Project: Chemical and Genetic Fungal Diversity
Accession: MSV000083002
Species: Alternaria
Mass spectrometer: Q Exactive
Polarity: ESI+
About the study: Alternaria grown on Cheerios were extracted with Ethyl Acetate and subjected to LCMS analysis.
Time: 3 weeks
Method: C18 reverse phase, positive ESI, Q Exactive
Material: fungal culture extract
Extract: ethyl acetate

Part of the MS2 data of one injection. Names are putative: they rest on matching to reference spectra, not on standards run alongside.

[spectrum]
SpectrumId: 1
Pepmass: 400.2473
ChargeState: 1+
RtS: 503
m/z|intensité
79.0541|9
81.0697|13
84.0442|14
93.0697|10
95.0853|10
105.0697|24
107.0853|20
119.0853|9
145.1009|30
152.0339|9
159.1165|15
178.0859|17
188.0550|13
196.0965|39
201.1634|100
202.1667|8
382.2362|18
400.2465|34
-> Assigned ions: 201.1634 C15H21+, 196.0965 C10H14NO3+, 145.1009 C11H13+. Altersetin, C24H33NO4, [M+H]+, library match (level 2). SMILES CC=CC=CC1C=CC2CC(C)CCC2C1(C)C(O)=C1C(=O)C(C(C)O)N=C1O Alternative with the same formula: CC=CC=CC1C=CC2CC(C)CCC2C1(C)C(=O)c1c(O)[nH]c(C(C)O)c1O.

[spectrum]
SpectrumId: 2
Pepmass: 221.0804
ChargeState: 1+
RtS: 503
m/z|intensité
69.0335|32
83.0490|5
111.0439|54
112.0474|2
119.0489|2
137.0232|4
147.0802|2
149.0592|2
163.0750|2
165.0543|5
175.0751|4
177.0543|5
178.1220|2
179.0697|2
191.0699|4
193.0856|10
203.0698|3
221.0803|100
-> Composition C12H13O4+; not identified further.

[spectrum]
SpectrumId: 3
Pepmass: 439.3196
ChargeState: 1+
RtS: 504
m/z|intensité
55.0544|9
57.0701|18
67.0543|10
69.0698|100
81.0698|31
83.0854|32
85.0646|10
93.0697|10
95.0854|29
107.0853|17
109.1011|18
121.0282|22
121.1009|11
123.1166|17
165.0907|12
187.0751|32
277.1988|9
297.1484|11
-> Best ion formula, uncertain: C29H43O3+.

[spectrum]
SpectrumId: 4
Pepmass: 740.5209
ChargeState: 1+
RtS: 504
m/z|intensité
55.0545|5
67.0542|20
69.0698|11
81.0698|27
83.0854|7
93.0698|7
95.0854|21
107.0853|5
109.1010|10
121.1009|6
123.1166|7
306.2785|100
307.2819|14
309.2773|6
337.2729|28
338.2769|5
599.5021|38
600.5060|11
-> Level 3: PE 36:4 | C41H74NO8P | [M+H]+.

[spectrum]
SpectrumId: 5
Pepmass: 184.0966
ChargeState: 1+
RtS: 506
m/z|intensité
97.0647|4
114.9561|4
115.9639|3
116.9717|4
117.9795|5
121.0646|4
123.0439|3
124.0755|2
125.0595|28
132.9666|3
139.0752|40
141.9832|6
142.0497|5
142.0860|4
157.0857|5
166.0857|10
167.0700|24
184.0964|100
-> Composition C9H14NO3+; not identified further.
